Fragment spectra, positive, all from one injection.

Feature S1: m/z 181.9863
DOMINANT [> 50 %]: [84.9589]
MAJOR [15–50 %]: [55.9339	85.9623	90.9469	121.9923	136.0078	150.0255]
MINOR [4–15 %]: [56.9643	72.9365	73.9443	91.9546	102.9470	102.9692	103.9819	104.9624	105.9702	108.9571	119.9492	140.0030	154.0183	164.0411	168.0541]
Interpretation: Not annotated. Eluted at 11.0 min.

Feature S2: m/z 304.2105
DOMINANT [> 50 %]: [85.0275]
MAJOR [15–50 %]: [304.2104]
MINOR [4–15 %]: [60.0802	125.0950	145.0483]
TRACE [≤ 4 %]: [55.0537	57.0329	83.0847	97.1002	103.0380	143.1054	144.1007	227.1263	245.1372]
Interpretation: [M+H]+ of CAR 8:0;O, C15H29NO5 (rule-based lipid annotation). Eluted at 10.5 min.
Peaks: m/z 304.2104 precursor | m/z 145.0483 C6H9O4+ | m/z 125.0950 C8H13O+ | m/z 85.0275 C4H5O2+ | m/z 60.0802 C3H10N+

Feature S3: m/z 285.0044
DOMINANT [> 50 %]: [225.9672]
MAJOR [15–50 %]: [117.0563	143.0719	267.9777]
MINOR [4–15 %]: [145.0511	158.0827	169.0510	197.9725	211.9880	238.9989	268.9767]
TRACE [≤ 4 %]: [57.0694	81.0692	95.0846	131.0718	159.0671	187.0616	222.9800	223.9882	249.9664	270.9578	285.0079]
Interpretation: No confident match or formula. Eluted at 10.3 min.

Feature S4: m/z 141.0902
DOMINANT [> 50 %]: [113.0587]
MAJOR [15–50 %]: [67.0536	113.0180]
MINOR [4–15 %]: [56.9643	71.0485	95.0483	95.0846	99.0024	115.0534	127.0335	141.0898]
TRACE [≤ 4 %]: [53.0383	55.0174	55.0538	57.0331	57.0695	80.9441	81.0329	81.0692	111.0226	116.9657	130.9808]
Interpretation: Likely formula C8H12O2 ([M+H]+, ion C8H13O2+). Eluted at 10.4 min.
Possible structures for C8H12O2 [M+H]+ (probability): 3-Ethoxy-2-cyclohexen-1-one, CCOC1=CC(=O)CCC1, p=10% | ethyl hex-5-ynoate, C#CCCCC(=O)OCC, p=4% | not listed, p=86%
Peaks: m/z 141.0898 precursor | m/z 113.0587 C6H9O2+ loss of C2H4 | m/z 95.0846 C7H11+ loss of CH2O2 | m/z 95.0483 C6H7O+ loss of C2H6O | m/z 71.0485 C4H7O+ loss of C4H6O | m/z 67.0536 C5H7+ loss of C3H6O2

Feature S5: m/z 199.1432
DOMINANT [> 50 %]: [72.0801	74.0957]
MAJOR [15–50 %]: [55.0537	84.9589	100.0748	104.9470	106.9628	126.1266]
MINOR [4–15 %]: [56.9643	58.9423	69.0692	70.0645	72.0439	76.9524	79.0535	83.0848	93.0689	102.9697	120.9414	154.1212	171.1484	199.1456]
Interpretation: Ion formula C10H19N2O2+; adduct and structure open. Eluted at 10.4 min.
Possible structures for C10H18N2O2 [M+H]+ (probability): 3,6-Diisopropylpiperazine-2,5-dione, CC(C)C1NC(=O)C(C(C)C)NC1=O, p=11% | not listed, p=89%
Peaks: m/z 171.1484 C9H19N2O+ loss of CO | m/z 154.1212 C9H16NO+ loss of CH3NO | m/z 126.1266 C8H16N+ loss of C2H3NO2 | m/z 100.0748 C5H10NO+ loss of C5H9NO | m/z 93.0689 C7H9+ | m/z 83.0848 C6H11+ | m/z 79.0535 C6H7+ | m/z 74.0957 C4H12N+ | m/z 72.0801 C4H10N+ | m/z 72.0439 C3H6NO+ | m/z 70.0645 C4H8N+ | m/z 69.0692 C5H9+ | m/z 55.0537 C4H7+

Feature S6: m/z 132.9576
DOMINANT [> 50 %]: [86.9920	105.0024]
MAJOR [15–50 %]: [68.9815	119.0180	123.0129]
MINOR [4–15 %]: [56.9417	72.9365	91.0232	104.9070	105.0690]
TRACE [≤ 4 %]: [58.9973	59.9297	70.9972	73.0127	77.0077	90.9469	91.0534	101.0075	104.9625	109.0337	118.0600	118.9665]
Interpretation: Not annotated. Eluted at 10.6 min.

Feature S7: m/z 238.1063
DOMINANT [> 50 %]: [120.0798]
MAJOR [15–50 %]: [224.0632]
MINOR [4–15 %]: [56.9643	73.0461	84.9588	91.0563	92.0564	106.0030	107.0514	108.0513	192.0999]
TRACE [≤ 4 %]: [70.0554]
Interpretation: Likely formula C12H15NO4 ([M+H]+, ion C12H16NO4+). Eluted at 11.1 min.
Possible structures for C12H15NO4 [M+H]+ (probability): N-lactoyl-phenylalanine, CC(O)C(=O)NC(Cc1ccccc1)C(=O)O, p=18% | not listed, p=82%
Peaks: m/z 192.0999 C11H14NO2+ loss of CH2O2 | m/z 120.0798 C8H10N+

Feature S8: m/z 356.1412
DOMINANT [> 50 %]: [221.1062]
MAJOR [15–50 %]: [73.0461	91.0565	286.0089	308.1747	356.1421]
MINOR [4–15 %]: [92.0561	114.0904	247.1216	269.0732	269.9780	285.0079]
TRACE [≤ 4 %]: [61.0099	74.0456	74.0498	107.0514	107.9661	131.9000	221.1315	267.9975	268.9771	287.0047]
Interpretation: Likely formula C19H21N3O2S ([M+H]+, ion C19H22N3O2S+). Eluted at 10.4 min.
Possible structures for C19H21N3O2S [M+H]+ (probability): O=S1c2ccccc2N=C(N2CCN(CCO)CC2)c2ccccc21 (in silico), p=22% | not listed, p=78%
Peaks: m/z 356.1421 precursor | m/z 269.0732 C15H13N2OS+ loss of C4H9NO | m/z 247.1216 C17H15N2+ | m/z 221.1062 C15H13N2+ | m/z 114.0904 C6H12NO+ | m/z 91.0565 C4H11S+

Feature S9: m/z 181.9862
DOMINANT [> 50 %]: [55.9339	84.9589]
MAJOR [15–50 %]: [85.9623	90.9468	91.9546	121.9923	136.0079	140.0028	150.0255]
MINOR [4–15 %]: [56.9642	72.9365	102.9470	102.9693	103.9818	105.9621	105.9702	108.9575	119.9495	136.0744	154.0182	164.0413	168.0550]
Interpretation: No annotation. Eluted at 10.6 min.

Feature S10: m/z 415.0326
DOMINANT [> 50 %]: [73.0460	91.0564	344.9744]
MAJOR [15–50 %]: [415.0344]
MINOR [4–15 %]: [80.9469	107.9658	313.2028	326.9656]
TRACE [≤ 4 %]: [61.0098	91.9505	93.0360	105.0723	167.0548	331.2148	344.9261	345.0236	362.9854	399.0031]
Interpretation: No confident match or formula. Eluted at 11.3 min.

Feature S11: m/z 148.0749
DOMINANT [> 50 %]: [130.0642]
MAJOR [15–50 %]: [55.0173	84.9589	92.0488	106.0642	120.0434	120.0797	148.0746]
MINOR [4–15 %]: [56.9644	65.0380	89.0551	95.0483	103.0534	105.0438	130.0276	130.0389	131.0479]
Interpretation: Ion formula C9H10NO+; adduct and structure open. Eluted at 10.8 min.
Peaks: m/z 148.0746 precursor | m/z 131.0479 C9H7O+ loss of NH3 | m/z 130.0642 C9H8N+ loss of H2O | m/z 120.0797 C8H10N+ loss of CO | m/z 120.0434 C7H6NO+ loss of C2H4 | m/z 106.0642 C7H8N+ loss of C2H2O | m/z 103.0534 C8H7+ loss of CH3NO | m/z 95.0483 C6H7O+ loss of C3H3N | m/z 92.0488 C6H6N+ loss of C3H4O | m/z 65.0380 C5H5+ loss of C4H5NO | m/z 55.0173 C3H3O+ loss of C6H7N

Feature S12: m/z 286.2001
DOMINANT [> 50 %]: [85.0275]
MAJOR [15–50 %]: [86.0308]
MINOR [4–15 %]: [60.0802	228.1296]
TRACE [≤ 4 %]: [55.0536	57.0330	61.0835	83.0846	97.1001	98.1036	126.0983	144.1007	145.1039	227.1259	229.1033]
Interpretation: Fragments are those of a acylcarnitine. Mass fits CAR 8:1, C15H27NO4, as [M+H]+. The chain is known only by its carbons and double bonds. Eluted at 11.2 min.
Peaks: m/z 85.0275 C4H5O2+ | m/z 60.0802 C3H10N+

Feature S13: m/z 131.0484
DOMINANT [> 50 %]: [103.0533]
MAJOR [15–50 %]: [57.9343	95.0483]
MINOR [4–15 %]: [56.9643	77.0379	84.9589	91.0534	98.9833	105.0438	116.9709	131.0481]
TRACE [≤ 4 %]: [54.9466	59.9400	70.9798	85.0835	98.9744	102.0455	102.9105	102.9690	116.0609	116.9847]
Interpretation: Ion formula C9H7O+; adduct and structure open. Eluted at 11.0 min.
Peaks: m/z 131.0481 precursor | m/z 103.0533 C8H7+ loss of CO | m/z 77.0379 C6H5+ loss of C3H2O

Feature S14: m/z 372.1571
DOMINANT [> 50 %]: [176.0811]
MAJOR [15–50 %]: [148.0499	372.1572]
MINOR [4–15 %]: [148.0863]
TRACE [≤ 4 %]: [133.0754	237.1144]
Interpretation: Best structure, with high confidence: Trazodone, O=c1n(CCCN2CCN(c3cccc(Cl)c3)CC2)nc2ccccn12 (C19H22ClN5O, [M+H]+). Eluted at 10.9 min.
Possible structures for C19H22ClN5O [M+H]+ (probability): Trazodone, O=c1n(CCCN2CCN(c3cccc(Cl)c3)CC2)nc2ccccn12, p=100% | not listed, p=0%
Peaks: m/z 372.1572 precursor | m/z 176.0811 C9H10N3O+ from *CCCn1nc2ccccn2c1=O | m/z 148.0863 C8H10N3+ | m/z 148.0499 C7H6N3O+ from *Cn1nc2ccccn2c1=O

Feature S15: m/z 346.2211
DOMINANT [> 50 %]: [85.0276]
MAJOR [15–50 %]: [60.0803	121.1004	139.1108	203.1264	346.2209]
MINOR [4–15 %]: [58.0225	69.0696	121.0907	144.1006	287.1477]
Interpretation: [M+H]+ of CAR 10:1;O2, C17H31NO6 (rule-based lipid annotation). Eluted at 10.9 min.
Peaks: m/z 346.2209 precursor | m/z 287.1477 C14H23O6+ loss of C3H9N | m/z 203.1264 C10H19O4+ | m/z 144.1006 C7H14NO2+ | m/z 139.1108 C9H15O+ | m/z 121.1004 C9H13+ | m/z 85.0276 C4H5O2+ | m/z 69.0696 C5H9+ | m/z 60.0803 C3H10N+

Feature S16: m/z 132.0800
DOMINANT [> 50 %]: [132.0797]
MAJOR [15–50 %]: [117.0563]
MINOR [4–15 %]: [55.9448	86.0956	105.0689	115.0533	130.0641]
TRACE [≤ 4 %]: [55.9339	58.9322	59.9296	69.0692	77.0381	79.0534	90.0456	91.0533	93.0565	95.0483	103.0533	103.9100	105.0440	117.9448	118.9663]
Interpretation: Ion formula C9H10N+; adduct and structure open. Eluted at 10.6 min.
Peaks: m/z 132.0797 precursor | m/z 117.0563 C8H7N+• | m/z 115.0533 C9H7+ loss of NH3 | m/z 105.0689 C8H9+ loss of HCN | m/z 103.0533 C8H7+ loss of CH3N | m/z 91.0533 C7H7+ loss of C2H3N | m/z 79.0534 C6H7+ loss of C3H3N

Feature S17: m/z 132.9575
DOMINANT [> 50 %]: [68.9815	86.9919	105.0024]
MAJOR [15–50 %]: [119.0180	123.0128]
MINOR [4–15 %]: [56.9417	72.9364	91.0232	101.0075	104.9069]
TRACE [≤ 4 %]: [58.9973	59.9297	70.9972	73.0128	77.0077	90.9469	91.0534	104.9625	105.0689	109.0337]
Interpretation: No annotation. Eluted at 11.2 min.

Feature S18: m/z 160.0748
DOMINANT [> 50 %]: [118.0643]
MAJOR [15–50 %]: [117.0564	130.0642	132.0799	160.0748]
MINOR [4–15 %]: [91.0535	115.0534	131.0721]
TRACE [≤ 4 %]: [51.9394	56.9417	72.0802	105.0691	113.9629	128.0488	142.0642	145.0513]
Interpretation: C10H9NO, seen as [M+H]+. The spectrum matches Indole-3-acetaldehyde, O=CCc1c[nH]c2ccccc12 (MSI level 2). Eluted at 10.3 min.
Peaks: m/z 160.0748 precursor | m/z 142.0642 C10H8N+ loss of H2O | m/z 132.0799 C9H10N+ loss of CO | m/z 131.0721 C9H9N+• | m/z 130.0642 C9H8N+ indolylmethyl (quinolinium) | m/z 118.0643 C8H8N+ loss of C2H2O | m/z 117.0564 C8H7N+• | m/z 115.0534 C9H7+ loss of CH3NO | m/z 105.0691 C8H9+ loss of C2HNO | m/z 91.0535 C7H7+ loss of C3H3NO

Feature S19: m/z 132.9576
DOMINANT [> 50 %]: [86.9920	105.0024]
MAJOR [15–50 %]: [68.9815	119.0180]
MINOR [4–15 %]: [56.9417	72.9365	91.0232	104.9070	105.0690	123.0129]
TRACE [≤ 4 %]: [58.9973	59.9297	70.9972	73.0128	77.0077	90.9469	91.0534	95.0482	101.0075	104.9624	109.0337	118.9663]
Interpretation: No annotation. Eluted at 10.8 min.

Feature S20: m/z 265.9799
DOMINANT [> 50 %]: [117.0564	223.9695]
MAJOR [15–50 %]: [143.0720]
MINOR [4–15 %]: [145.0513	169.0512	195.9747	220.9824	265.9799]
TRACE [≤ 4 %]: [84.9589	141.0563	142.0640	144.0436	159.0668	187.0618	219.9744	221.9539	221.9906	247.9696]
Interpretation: Best ion formula, uncertain: C11H9BrNO2+. Eluted at 10.3 min.
Peaks: m/z 265.9799 precursor | m/z 223.9695 C9H7BrNO+ loss of C2H2O | m/z 195.9747 C8H7BrN+ loss of C3H2O2 | m/z 145.0513 C9H7NO+• | m/z 143.0720 C10H9N+• | m/z 117.0564 C8H7N+•

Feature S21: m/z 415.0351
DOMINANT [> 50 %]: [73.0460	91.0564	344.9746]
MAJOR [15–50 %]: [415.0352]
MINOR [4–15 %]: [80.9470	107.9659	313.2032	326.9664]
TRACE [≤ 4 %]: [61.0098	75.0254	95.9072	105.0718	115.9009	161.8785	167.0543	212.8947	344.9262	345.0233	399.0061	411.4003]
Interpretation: Not annotated. Eluted at 10.2 min.

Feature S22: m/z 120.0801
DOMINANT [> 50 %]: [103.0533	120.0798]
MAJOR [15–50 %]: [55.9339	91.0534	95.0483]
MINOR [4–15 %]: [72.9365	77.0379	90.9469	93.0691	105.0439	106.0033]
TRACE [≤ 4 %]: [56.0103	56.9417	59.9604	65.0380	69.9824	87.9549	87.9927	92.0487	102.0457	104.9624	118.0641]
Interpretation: Ion formula C8H10N+; adduct and structure open. Eluted at 10.3 min.
Peaks: m/z 120.0798 precursor | m/z 103.0533 C8H7+ loss of NH3 | m/z 93.0691 C7H9+ loss of HCN | m/z 91.0534 C7H7+ loss of CH3N | m/z 77.0379 C6H5+ loss of C2H5N

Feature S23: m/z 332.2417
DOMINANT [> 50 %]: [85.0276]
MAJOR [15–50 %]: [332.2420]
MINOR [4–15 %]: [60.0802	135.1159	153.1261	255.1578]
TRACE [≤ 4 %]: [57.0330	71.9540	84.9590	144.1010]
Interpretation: Level 3: CAR 10:0;O | C17H33NO5 | [M+H]+. The places of the oxygens and of any double bond are not determined. Eluted at 11.0 min.
Peaks: m/z 332.2420 precursor | m/z 255.1578 C14H23O4+ loss of C3H11NO | m/z 153.1261 C10H17O+ | m/z 135.1159 C10H15+ | m/z 85.0276 C4H5O2+ | m/z 60.0802 C3H10N+

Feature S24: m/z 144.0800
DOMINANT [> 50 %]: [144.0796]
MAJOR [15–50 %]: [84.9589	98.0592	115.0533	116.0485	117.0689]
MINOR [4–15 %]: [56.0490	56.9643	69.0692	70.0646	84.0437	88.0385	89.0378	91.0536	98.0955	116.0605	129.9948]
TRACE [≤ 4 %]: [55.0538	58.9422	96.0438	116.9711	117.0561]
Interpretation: Ion formula C10H10N+; adduct and structure open. Possibly formed in the source. Eluted at 10.3 min.
Peaks: m/z 144.0796 precursor | m/z 117.0689 C9H9+ loss of HCN | m/z 116.0605 C9H8+• | m/z 116.0485 C8H6N+ loss of C2H4 | m/z 115.0533 C9H7+ loss of CH3N | m/z 91.0536 C7H7+ loss of C3H3N | m/z 89.0378 C7H5+ loss of C3H5N | m/z 56.0490 C3H6N+ loss of C7H4 | m/z 55.0538 C4H7+ loss of C6H3N

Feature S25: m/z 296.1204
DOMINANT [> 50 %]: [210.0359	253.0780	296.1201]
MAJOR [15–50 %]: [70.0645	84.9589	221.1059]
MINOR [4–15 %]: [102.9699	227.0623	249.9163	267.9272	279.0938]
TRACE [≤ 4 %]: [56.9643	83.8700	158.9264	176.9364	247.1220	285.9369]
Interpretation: [M+H]+ of C17H17N3S: c1ccc2c(c1)N=C(N1CCNCC1)c1ccccc1S2, or an isomer much like it. Eluted at 11.1 min.
Possible structures for C17H17N3S [M+H]+ (probability): c1ccc2c(c1)N=C(N1CCNCC1)c1ccccc1S2, p=47% | not listed, p=53%
Peaks: m/z 296.1201 precursor | m/z 279.0938 C17H15N2S+ loss of NH3 | m/z 253.0780 C15H13N2S+ loss of C2H5N | m/z 247.1220 C17H15N2+ loss of H3NS | m/z 227.0623 C13H11N2S+ loss of C4H7N | m/z 221.1059 C15H13N2+ loss of C2H5NS | m/z 210.0359 C13H8NS+ loss of C4H10N2 | m/z 70.0645 C4H8N+

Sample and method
Organism or sample type: Homo sapiens
MS platform: Orbitrap Fusion Lumos
Preparation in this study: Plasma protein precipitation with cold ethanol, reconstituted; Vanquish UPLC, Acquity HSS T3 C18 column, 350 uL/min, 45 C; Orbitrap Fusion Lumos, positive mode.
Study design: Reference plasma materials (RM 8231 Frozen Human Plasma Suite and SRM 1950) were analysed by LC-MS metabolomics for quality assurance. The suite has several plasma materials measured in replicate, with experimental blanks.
Method: C18 HSS T3, positive mode
Extract: cold ethanol protein precipitation
Material: plasma (NIST SRM 1950)
Project: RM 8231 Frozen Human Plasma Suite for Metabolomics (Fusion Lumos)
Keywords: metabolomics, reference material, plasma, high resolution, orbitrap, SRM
